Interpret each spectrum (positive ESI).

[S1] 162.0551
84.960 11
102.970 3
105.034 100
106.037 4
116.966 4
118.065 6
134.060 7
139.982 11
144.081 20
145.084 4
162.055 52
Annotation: The ion is C9H8NO2+. Confidence 0.94. Elutes at 82 s.
Annotated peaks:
  m/z 105.034 C7H5O+ (C2H3NO lost)
  m/z 118.065 C8H8N+ (CO2 lost)
  m/z 134.060 C8H8NO+ (CO lost)
  m/z 162.055 C9H8NO2+ (precursor)
Chance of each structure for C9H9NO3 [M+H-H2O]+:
  Hippuric acid, O=C(O)CNC(=O)c1ccccc1 (33%)
  other (67%)

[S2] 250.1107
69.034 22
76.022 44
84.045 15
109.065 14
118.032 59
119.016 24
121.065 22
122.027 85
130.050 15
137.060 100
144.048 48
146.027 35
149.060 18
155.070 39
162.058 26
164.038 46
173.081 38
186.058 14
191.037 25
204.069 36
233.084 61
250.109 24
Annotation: Best ion formula, uncertain: C10H20NO4S+. Confidence 0.81. Elutes at 84 s.
Annotated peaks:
  m/z 69.034 C4H5O+
  m/z 76.022 C2H6NS+
  m/z 84.045 C4H6NO+
  m/z 109.065 C7H9O+
  m/z 118.032 C4H8NOS+
  m/z 119.016 C4H7O2S+
  m/z 121.065 C8H9O+
  m/z 122.027 C3H8NO2S+
  m/z 130.050 C5H8NO3+
  m/z 137.060 C8H9O2+
  m/z 144.048 C6H10NOS+
  m/z 146.027 C5H8NO2S+
  m/z 149.060 C9H9O2+
  m/z 155.070 C8H11O3+ (C2H9NOS lost)
  m/z 162.058 C6H12NO2S+ (C4H8O2 lost)
  m/z 164.038 C5H10NO3S+ (C5H10O lost)
  m/z 173.081 C8H13O4+ (C2H7NS lost)
  m/z 186.058 C8H12NO2S+ (C2H8O2 lost)
  m/z 191.037 C7H11O4S+ (C3H9N lost)
  m/z 204.069 C8H14NO3S+ (C2H6O lost)
  m/z 233.084 C10H17O4S+ (NH3 lost)
  m/z 250.109 C10H20NO4S+ (precursor)

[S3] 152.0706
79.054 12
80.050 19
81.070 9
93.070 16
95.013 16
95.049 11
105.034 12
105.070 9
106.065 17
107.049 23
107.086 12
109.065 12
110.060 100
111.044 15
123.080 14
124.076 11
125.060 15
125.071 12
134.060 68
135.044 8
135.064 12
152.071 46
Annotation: The ion is C8H10NO2+. Confidence 1.00. Elutes at 85 s.
Annotated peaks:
  m/z 79.054 C6H7+ (C2H3NO2 lost)
  m/z 80.050 C5H6N+ (C3H4O2 lost)
  m/z 81.070 C6H9+ (C2HNO2 lost)
  m/z 93.070 C7H9+ (CHNO2 lost)
  m/z 95.013 C5H3O2+ (C3H7N lost)
  m/z 95.049 C6H7O+ (C2H3NO lost)
  m/z 105.034 C7H5O+ (CH5NO lost)
  m/z 106.065 C7H8N+ (CH2O2 lost)
  m/z 107.049 C7H7O+ (CH3NO lost)
  m/z 109.065 C7H9O+ (HNCO lost)
  m/z 110.060 C6H8NO+ (C2H2O lost)
  m/z 111.044 C6H7O2+ (C2H3N lost)
  m/z 124.076 C7H10NO+ (CO lost)
  m/z 125.060 C7H9O2+ (HCN lost)
  m/z 134.060 C8H8NO+ (H2O lost)
  m/z 135.044 C8H7O2+ (NH3 lost)
  m/z 152.071 C8H10NO2+ (precursor)

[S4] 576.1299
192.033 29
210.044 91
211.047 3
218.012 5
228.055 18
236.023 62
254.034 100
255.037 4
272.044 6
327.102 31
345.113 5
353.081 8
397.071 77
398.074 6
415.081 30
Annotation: No confident match or formula. Elutes at 86 s.

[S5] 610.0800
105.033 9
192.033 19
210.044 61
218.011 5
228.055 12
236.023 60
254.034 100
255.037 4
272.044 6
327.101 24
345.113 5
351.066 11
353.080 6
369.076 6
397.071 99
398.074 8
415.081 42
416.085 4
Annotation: No annotation. Elutes at 86 s.

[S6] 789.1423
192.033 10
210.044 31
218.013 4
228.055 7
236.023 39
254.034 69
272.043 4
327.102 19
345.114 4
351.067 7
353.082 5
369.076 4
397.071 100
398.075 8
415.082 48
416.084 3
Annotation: No annotation. Elutes at 88 s.

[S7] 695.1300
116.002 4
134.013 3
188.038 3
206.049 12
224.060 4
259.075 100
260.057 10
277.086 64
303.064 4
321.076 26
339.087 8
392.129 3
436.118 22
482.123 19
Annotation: No annotation. Elutes at 92 s.

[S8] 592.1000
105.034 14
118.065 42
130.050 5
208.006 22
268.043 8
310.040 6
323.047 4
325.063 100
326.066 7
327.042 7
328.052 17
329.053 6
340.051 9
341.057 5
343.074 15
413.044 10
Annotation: No confident match or formula. Elutes at 92 s.

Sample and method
Sample origin: Homo sapiens
Mass spectrometer: Q Exactive
Sample: extract: methanol; clinical group: healthy; material: urine; method: C18 positive ESI, Q Exactive
Project: Amerindians UrbanizationGradient
Tags: feces, urine, skin, urban
MassIVE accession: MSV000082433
